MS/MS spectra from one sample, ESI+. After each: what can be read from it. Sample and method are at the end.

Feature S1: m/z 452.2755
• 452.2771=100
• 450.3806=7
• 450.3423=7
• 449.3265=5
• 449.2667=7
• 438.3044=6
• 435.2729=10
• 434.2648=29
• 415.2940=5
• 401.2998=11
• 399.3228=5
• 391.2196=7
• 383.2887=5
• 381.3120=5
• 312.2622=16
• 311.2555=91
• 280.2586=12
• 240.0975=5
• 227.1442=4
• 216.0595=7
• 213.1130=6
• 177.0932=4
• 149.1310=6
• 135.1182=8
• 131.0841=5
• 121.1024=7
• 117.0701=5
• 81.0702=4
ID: lysophosphatidylethanolamine; LPE 16:1; C21H42NO7P; [M+H]+. Retention 6.8 min.
Peak assignments: 452.2771 precursor | 434.2648 C21H41NO6P+ | 391.2196 C19H36O6P+ | 311.2555 C19H35O3+ | 240.0975 C8H19NO5P+ | 213.1130 C11H17O4+ | 149.1310 C11H17+ | 131.0841 C10H11+ | 117.0701 C9H9+ | 81.0702 C6H9+

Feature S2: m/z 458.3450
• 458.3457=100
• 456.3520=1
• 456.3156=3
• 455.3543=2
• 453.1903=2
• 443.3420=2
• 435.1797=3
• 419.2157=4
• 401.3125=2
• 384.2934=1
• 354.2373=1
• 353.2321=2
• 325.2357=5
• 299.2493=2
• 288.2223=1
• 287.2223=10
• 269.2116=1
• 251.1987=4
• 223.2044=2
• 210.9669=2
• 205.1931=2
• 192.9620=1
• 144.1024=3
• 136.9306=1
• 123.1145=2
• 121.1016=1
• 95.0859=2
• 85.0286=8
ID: Lipid: CAR 18:1;O2 (C25H47NO6, [M+H]+). Retention 6.9 min.
Peak assignments: 458.3457 precursor | 325.2357 C19H33O4+ | 287.2223 C16H31O4+ | 269.2116 C16H29O3+ | 251.1987 C16H27O2+ | 223.2044 C15H27O+ | 205.1931 C15H25+ | 144.1024 C7H14NO2+ | 121.1016 C9H13+ | 95.0859 C7H11+ | 85.0286 C4H5O2+

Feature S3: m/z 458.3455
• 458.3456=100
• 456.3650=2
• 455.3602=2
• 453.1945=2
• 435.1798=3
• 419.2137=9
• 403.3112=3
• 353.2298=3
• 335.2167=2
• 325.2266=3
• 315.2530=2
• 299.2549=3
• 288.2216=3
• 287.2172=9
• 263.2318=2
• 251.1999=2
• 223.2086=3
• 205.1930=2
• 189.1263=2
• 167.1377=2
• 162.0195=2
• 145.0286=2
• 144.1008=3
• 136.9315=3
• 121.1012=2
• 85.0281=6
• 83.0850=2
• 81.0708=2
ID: Fragments are those of a acylcarnitine. Mass fits CAR 18:1;O2, C25H47NO6, as [M+H]+. Only the carbons, unsaturation and extra oxygens of the chain are known. Retention 6.9 min.
Peak assignments: 458.3456 precursor | 315.2530 C18H35O4+ | 299.2549 C18H35O3+ | 251.1999 C16H27O2+ | 205.1930 C15H25+ | 189.1263 C13H17O+ | 145.0286 C9H5O2+ | 144.1008 C7H14NO2+ | 121.1012 C9H13+ | 85.0281 C4H5O2+ | 83.0850 C6H11+ | 81.0708 C6H9+

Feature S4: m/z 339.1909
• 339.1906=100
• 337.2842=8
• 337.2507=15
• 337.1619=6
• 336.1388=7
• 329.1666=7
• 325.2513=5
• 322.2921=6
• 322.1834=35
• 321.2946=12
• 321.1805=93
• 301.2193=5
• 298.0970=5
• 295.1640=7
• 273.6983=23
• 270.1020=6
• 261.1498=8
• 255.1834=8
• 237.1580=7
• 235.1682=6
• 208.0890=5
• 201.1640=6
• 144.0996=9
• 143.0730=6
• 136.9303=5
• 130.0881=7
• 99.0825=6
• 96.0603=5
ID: Likely formula C20H28O3 ([M+Na]+, ion C20H28NaO3+). Confidence 0.91. Retention 6.9 min.
Peak assignments: 339.1906 precursor | 321.1805 C20H26NaO2+ | 295.1640 C18H24NaO2+ | 235.1682 C15H23O2+ | 201.1640 C15H21+
Chance of each structure for C20H28O3 [M+Na]+: CC(C)(O)c1ccc2c(c1)CCC1C(C)(C(=O)O)CCCC21C: 34% | CC(C)c1ccc2c(c1)C(O)CC1C(C)(C(=O)O)CCCC21C: 10% | none of these: 56%

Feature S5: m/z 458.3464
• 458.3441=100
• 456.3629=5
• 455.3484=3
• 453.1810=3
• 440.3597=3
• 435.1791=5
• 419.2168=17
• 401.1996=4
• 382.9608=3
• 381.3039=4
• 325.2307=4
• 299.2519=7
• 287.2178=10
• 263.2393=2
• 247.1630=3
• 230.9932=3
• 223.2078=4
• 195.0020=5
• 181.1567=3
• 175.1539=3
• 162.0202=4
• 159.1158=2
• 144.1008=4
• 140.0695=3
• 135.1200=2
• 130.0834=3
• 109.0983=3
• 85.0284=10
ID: Lipid: CAR 18:1;O2 (C25H47NO6, [M+H]+). Only the carbons, unsaturation and extra oxygens of the chain are known. Retention 6.9 min.
Peak assignments: 458.3441 precursor | 181.1567 C12H21O+ | 159.1158 C12H15+ | 144.1008 C7H14NO2+ | 140.0695 C7H10NO2+ | 85.0284 C4H5O2+

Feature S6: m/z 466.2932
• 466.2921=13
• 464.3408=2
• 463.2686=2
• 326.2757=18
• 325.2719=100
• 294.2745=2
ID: Composition C22H45NO7P+; not identified further. Class: Glycerophospholipids. Confidence 1.00. Retention 7.0 min.
Peak assignments: 466.2921 precursor | 325.2719 C20H37O3+

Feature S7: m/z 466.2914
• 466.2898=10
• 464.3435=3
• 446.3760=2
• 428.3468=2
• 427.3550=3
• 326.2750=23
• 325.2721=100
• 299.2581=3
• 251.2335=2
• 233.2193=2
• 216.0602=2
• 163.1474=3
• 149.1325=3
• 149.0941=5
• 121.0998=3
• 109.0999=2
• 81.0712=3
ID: [M+H]+ of LPE 17:1, C22H44NO7P (rule-based lipid annotation). Retention 7.1 min.
Peak assignments: 466.2898 precursor | 325.2721 C20H37O3+

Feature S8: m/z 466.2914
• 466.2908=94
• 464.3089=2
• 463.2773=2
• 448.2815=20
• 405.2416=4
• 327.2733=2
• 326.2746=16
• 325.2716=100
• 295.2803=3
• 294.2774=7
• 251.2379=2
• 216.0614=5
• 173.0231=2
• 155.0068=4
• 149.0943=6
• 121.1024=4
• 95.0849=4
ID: LPE 17:1, C22H44NO7P, [M+H]+; lysophosphatidylethanolamine by its class-specific fragments. Double-bond position and branching are not determined. Retention 7.2 min.
Peak assignments: 466.2908 precursor | 448.2815 C22H43NO6P+ | 405.2416 C20H38O6P+ | 325.2716 C20H37O3+ | 294.2774 C19H36NO+ | 216.0614 C5H15NO6P+ | 149.0943 C10H13O+

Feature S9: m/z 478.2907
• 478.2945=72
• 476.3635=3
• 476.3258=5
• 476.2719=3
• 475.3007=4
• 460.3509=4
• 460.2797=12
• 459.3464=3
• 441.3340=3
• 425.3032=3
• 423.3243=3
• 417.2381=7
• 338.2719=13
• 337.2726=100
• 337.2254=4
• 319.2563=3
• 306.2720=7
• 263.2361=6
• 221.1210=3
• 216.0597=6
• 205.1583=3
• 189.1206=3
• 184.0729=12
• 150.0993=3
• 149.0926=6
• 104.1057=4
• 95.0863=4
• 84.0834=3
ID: Composition C23H45NO7P+; not identified further. Class: Glycerophospholipids. Confidence 0.99. Retention 7.2 min.
Peak assignments: 478.2945 precursor | 460.2797 C23H43NO6P+ | 417.2381 C21H38O6P+ | 337.2726 C21H37O3+ | 263.2361 C18H31O+ | 184.0729 C5H15NO4P+

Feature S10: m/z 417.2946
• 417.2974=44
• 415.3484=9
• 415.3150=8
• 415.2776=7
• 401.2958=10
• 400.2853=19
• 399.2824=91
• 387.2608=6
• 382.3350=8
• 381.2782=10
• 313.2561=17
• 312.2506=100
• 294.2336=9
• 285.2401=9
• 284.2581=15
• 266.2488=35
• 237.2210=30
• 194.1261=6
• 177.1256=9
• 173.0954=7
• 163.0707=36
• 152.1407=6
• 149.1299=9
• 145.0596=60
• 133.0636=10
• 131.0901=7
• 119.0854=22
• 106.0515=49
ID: Likely formula C21H40N2O6 ([M+H]+, ion C21H41N2O6+). Class: Carboxylic acids and derivatives. Confidence 0.94. Retention 7.2 min.
Peak assignments: 417.2974 precursor | 399.2824 C21H39N2O5+ | 312.2506 C18H34NO3+ | 285.2401 C17H33O3+ | 284.2581 C17H34NO2+ | 266.2488 C17H32NO+ | 237.2210 C16H29O+ | 177.1256 C12H17O+ | 173.0954 C12H13O+ | 163.0707 C5H11N2O4+ | 145.0596 C5H9N2O3+ | 133.0636 C9H9O+ | 119.0854 C9H11+
Chance of each structure for C21H40N2O6 [M+H]+: CCCCCCCCCCCCCC(O)CC(=O)NCC(=O)NC(CO)C(=O)O (in silico): 20% | CC(C)CCCCCCCCCCC(O)CC(=O)NCC(=O)NC(CO)C(=O)O (in silico): 4% | none of these: 76%

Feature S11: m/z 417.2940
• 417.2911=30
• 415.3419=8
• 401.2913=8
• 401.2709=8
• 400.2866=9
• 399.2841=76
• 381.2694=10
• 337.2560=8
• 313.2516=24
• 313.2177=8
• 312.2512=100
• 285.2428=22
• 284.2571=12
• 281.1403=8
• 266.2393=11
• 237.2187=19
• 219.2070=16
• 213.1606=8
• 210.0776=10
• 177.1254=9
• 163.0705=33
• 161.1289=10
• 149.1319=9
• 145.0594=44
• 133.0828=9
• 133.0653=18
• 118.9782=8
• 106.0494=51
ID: Likely formula C21H40N2O6 ([M+H]+, ion C21H41N2O6+). Class: Carboxylic acids and derivatives. Confidence 0.91. Retention 7.2 min.
Peak assignments: 417.2911 precursor | 399.2841 C21H39N2O5+ | 337.2560 C17H37O6+ | 312.2512 C18H34NO3+ | 285.2428 C17H33O3+ | 284.2571 C17H34NO2+ | 237.2187 C16H29O+ | 219.2070 C11H27N2O2+ | 213.1606 C11H21N2O2+ | 177.1254 C12H17O+ | 163.0705 C5H11N2O4+ | 161.1289 C7H17N2O2+ | 149.1319 C11H17+ | 145.0594 C5H9N2O3+ | 133.0653 C9H9O+ | 106.0494 C3H8NO3+
Chance of each structure for C21H40N2O6 [M+H]+: CCCCCCCCCCCCCC(O)CC(=O)NCC(=O)NC(CO)C(=O)O (in silico): 20% | CC(C)CCCCCCCCCCC(O)CC(=O)NCC(=O)NC(CO)C(=O)O (in silico): 4% | none of these: 76%

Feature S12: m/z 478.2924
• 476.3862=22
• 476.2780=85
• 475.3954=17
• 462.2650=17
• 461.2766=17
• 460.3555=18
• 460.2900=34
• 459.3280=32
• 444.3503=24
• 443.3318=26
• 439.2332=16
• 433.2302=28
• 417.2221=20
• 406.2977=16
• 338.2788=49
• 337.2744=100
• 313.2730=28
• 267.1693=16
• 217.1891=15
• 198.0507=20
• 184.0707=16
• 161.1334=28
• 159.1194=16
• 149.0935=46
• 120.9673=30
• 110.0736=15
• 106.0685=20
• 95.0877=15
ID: Precursor ion composition C23H45NO7P+; no structure assigned. Retention 7.3 min.
Peak assignments: 433.2302 C21H38O7P+ | 337.2744 C21H37O3+ | 313.2730 C19H37O3+ | 267.1693 C12H28O4P+ | 198.0507 C5H13NO5P+ | 120.9673 C2H2O4P+

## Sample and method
Source: Mus musculus
MS platform: maXis
Study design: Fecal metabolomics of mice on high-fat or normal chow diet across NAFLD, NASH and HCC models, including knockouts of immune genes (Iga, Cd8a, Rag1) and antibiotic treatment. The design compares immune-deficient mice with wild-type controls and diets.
Sample: antibiotics: none; health: FVB, NASH driven HCC; extract: ethanol-water (9:1); strain: FVB; time: 5 months; material: feces; treatment: high-fat diet; method: reverse phase C18, ESI positive, maXis Impact HD
Data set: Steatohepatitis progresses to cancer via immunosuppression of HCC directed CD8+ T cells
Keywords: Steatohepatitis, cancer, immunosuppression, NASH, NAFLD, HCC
